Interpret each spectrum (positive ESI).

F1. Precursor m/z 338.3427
{mz[55.0542] = 1.3 <C4H7+>, mz[57.0698] = 3.3 <C4H9+>, mz[67.0542] = 1.6 <C5H7+>, mz[69.0706] = 3.7 <C5H9+>, mz[71.0854] = 2.8 <C5H11+>, mz[81.0696] = 3.3 <C6H9+>, mz[83.0851] = 8.5 <C6H11+>, mz[95.0852] = 2.8 <C7H11+>, mz[97.0646] = 1.2 <C6H9O+>, mz[97.1013] = 5.5 <C7H13+>, mz[100.0749] = 2.1 <C5H10NO+>, mz[109.1006] = 2.9 <C8H13+>, mz[111.1173] = 3.8 <C8H15+>, mz[114.0913] = 2.8 <C6H12NO+>, mz[121.1013] = 2.5 <C9H13+>, mz[123.1165] = 2.5 <C9H15+>, mz[125.0971] = 1.5, mz[125.1317] = 2.0 <C9H17+>, mz[128.1066] = 1.7 <C7H14NO+>, mz[135.1164] = 2.1 <C10H15+>, mz[139.1118] = 1.8 <C9H15O+>, mz[142.1217] = 1.4 <C8H16NO+>, mz[149.1322] = 2.3 <C11H17+>, mz[156.1393] = 1.8, mz[163.1479] = 1.3 <C12H19+>, mz[177.1625] = 1.5 <C13H21+>, mz[184.1702] = 1.5, mz[198.1848] = 1.4 <C12H24NO+>, mz[205.1942] = 1.5, mz[212.1995] = 1.8 <C13H26NO+>, mz[226.2174] = 1.6 <C14H28NO+>, mz[268.2641] = 2.1 <C17H34NO+ loss of C5H10>, mz[282.2788] = 2.0, mz[303.3045] = 12.3 <C22H39+ loss of H2O + NH3>, mz[321.3157] = 19.8 <C22H41O+ loss of NH3>, mz[338.3420] = 100.0 <precursor>}
Interpretation: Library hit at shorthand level: FA 22:1 amide | C22H43NO | [M+H]+. The chain is known only by its carbons and double bonds. tR 6.0 min.

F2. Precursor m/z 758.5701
{mz[60.0433] = 3.2 <C2H6NO+>, mz[82.1003] = 0.6, mz[101.0708] = 3.0, mz[102.0910] = 2.7 <C5H12NO+>, mz[184.0734] = 10.9 <C5H15NO4P+>, mz[269.1137] = 1.3 <C10H22O6P+>, mz[281.0514] = 3.9, mz[341.0174] = 1.1, mz[355.0719] = 1.2, mz[361.1643] = 0.8, mz[415.0446] = 1.1, mz[503.1091] = 0.7, mz[504.1069] = 1.1, mz[637.4086] = 0.5, mz[697.4304] = 0.7, mz[714.4532] = 1.0, mz[753.8673] = 0.7, mz[754.4572] = 0.6, mz[756.0001] = 1.4, mz[758.5722] = 100.0 <precursor>}
Interpretation: Lipid: PC 34:2 (C42H80NO8P, [M+H]+). Only the total of carbons and double bonds is known. tR 6.3 min.

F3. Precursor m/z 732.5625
{mz[42.0329] = 4.8 <C2H4N+>, mz[46.0644] = 35.5 <C2H8N+>, mz[57.0692] = 7.2 <C4H9+>, mz[60.0437] = 100.0 <C2H6NO+>, mz[71.0849] = 4.7 <C5H11+>, mz[81.0693] = 15.7 <C6H9+>, mz[83.0859] = 6.3 <C6H11+>, mz[90.0542] = 18.3 <C3H8NO2+>, mz[95.0847] = 9.9 <C7H11+>, mz[97.1003] = 6.0 <C7H13+>, mz[105.0689] = 5.7 <C8H9+>, mz[107.0841] = 4.9 <C8H11+>, mz[109.1010] = 8.7 <C8H13+>, mz[119.0852] = 8.3 <C9H11+>, mz[121.1006] = 11.8 <C9H13+>, mz[135.1163] = 5.7 <C10H15+>, mz[161.1304] = 5.2, mz[219.2097] = 6.8 <C16H27+>, mz[233.2266] = 4.8 <C17H29+>, mz[239.1435] = 6.2 <C17H19O+>, mz[245.2251] = 15.9 <C18H29+>, mz[250.2524] = 8.0 <C17H32N+>, mz[262.2529] = 69.5 <C18H32N+>, mz[263.2368] = 25.0 <C18H31O+>, mz[272.2586] = 21.2 <C16H34NO2+>, mz[280.2629] = 80.8 <C18H34NO+>, mz[297.1826] = 5.7 <C20H25O2+>, mz[298.2742] = 34.3 <C18H36NO2+>, mz[316.2836] = 9.7 <C18H38NO3+>, mz[325.2388] = 13.3, mz[341.1724] = 25.3 <C21H25O4+>, mz[349.2377] = 4.9 <C21H33O4+>, mz[516.4777] = 8.5, mz[534.4874] = 28.2 <C34H64NO3+>, mz[552.4991] = 84.4 <C34H66NO4+>, mz[689.4019] = 13.8}
Interpretation: Ion C40H78NO10+, likely [M+H]+ of C40H77NO10; structure open. Likely class: Sphingolipids. tR 5.7 min.

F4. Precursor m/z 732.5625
{mz[325.2364] = 3.1, mz[326.2390] = 2.2, mz[552.4965] = 5.8 <C34H66NO4+>, mz[570.5096] = 100.0 <C34H68NO5+>, mz[571.5118] = 6.9, mz[689.4050] = 2.3, mz[732.5612] = 14.7 <precursor>}
Interpretation: Lipid HexCer 34:1;O4 (C40H77NO10, [M+H]+); chains and positions are not fixed. tR 5.7 min.

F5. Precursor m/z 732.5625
{mz[44.0484] = 6.7 <C2H6N+>, mz[46.0642] = 10.1 <C2H8N+>, mz[57.0691] = 11.0 <C4H9+>, mz[60.0437] = 100.0 <C2H6NO+>, mz[67.0531] = 6.4 <C5H7+>, mz[69.0685] = 9.1 <C5H9+>, mz[71.0845] = 6.1 <C5H11+>, mz[72.0437] = 7.1 <C3H6NO+>, mz[81.0689] = 12.3 <C6H9+>, mz[83.0845] = 8.1 <C6H11+>, mz[85.1005] = 8.2 <C6H13+>, mz[90.0541] = 9.4 <C3H8NO2+>, mz[91.0527] = 5.2 <C7H7+>, mz[93.0695] = 6.9 <C7H9+>, mz[95.0847] = 11.2 <C7H11+>, mz[97.1003] = 5.7 <C7H13+>, mz[109.0995] = 5.3, mz[119.0846] = 8.7 <C9H11+>, mz[121.1002] = 6.6 <C9H13+>, mz[133.0999] = 8.0 <C10H13+>, mz[135.1163] = 6.6 <C10H15+>, mz[147.1173] = 7.9 <C11H15+>, mz[149.1327] = 6.3 <C11H17+>, mz[233.2270] = 4.7 <C17H29+>, mz[245.2260] = 17.3 <C18H29+>, mz[250.2520] = 6.1 <C17H32N+>, mz[262.2525] = 88.1 <C18H32N+>, mz[263.2375] = 27.4 <C18H31O+>, mz[272.2576] = 23.9 <C16H34NO2+>, mz[280.2632] = 80.4 <C18H34NO+>, mz[298.2737] = 54.2 <C18H36NO2+>, mz[313.1441] = 4.6 <C19H21O4+>, mz[316.2845] = 7.4 <C18H38NO3+>, mz[516.4760] = 8.0, mz[534.4868] = 33.7 <C34H64NO3+>, mz[552.4980] = 98.4 <C34H66NO4+>}
Interpretation: Ion C40H78NO10+, likely [M+H]+ of C40H77NO10; structure open. tR 5.7 min.

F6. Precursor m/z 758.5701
{mz[60.0414] = 0.5, mz[71.0713] = 2.4, mz[101.0708] = 1.9, mz[102.0913] = 2.9 <C5H12NO+>, mz[184.0725] = 10.3 <C5H15NO4P+>, mz[210.1127] = 1.0 <C11H16NO3+>, mz[221.8032] = 0.7, mz[266.9970] = 1.3, mz[281.0515] = 4.0, mz[430.0872] = 4.9, mz[503.5893] = 0.9, mz[507.2352] = 0.6, mz[596.5659] = 0.8, mz[671.4974] = 2.3 <C38H72O7P+ loss of C4H9NO>, mz[714.4451] = 1.2, mz[741.4743] = 0.5, mz[749.0068] = 0.7, mz[753.6393] = 1.2, mz[754.1612] = 1.4, mz[756.3169] = 0.6, mz[758.5720] = 100.0 <precursor>}
Interpretation: Fragments are those of a phosphatidylcholine. Mass fits PC 34:2, C42H80NO8P, as [M+H]+. Sum composition; the individual chains are not resolved. tR 6.4 min.

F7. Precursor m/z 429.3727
{mz[57.0631] = 1.9, mz[67.0515] = 1.6, mz[71.0842] = 5.0 <C5H11+>, mz[80.0562] = 4.1, mz[81.0692] = 7.8 <C6H9+>, mz[85.0677] = 3.8, mz[85.1015] = 5.9 <C6H13+>, mz[93.0683] = 3.3 <C7H9+>, mz[97.1014] = 2.5 <C7H13+>, mz[109.1013] = 2.8 <C8H13+>, mz[121.1004] = 1.9 <C9H13+>, mz[123.1156] = 4.1 <C9H15+>, mz[135.1153] = 3.0 <C10H15+>, mz[157.1020] = 11.4 <C12H13+>, mz[171.1169] = 1.9 <C13H15+>, mz[177.1259] = 2.1 <C12H17O+>, mz[189.1637] = 3.0 <C14H21+>, mz[197.1312] = 2.5 <C15H17+>, mz[201.1234] = 3.4, mz[233.2234] = 2.0, mz[247.2402] = 1.7 <C18H31+>, mz[253.1946] = 1.7, mz[275.2362] = 2.6 <C19H31O+>, mz[276.2057] = 1.9, mz[309.2589] = 3.0, mz[327.2671] = 4.5 <C23H35O+>, mz[331.2997] = 4.7 <C23H39O+ loss of C6H10O>, mz[355.3378] = 3.0 <C26H43+ loss of C3H6O2>, mz[365.3203] = 1.8 <C27H41+ loss of C2H8O2>, mz[383.3705] = 2.7, mz[393.3545] = 4.9, mz[395.6960] = 1.6, mz[411.1972] = 1.9, mz[411.3617] = 10.6 <C29H47O+ loss of H2O>, mz[413.3056] = 2.0, mz[429.3729] = 100.0 <precursor>}
Interpretation: Ion formula C29H49O2+; adduct and structure open. tR 6.3 min.

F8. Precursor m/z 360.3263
{mz[41.0375] = 2.6, mz[43.0536] = 11.6 <C3H7+>, mz[57.0696] = 12.8 <C4H9+>, mz[71.0853] = 2.7, mz[77.0380] = 4.6 <C6H5+>, mz[79.0532] = 4.0 <C6H7+>, mz[85.1018] = 2.0, mz[103.0542] = 3.8, mz[105.0696] = 100.0 <C8H9+>, mz[105.1199] = 3.0}
Interpretation: Ion formula C24H42NO+; adduct and structure open. tR 5.7 min.

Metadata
Sample origin: Thapsia garganica
Preparation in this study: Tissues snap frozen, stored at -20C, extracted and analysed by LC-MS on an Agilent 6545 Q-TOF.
Data set: Thapsia Chemical Defense
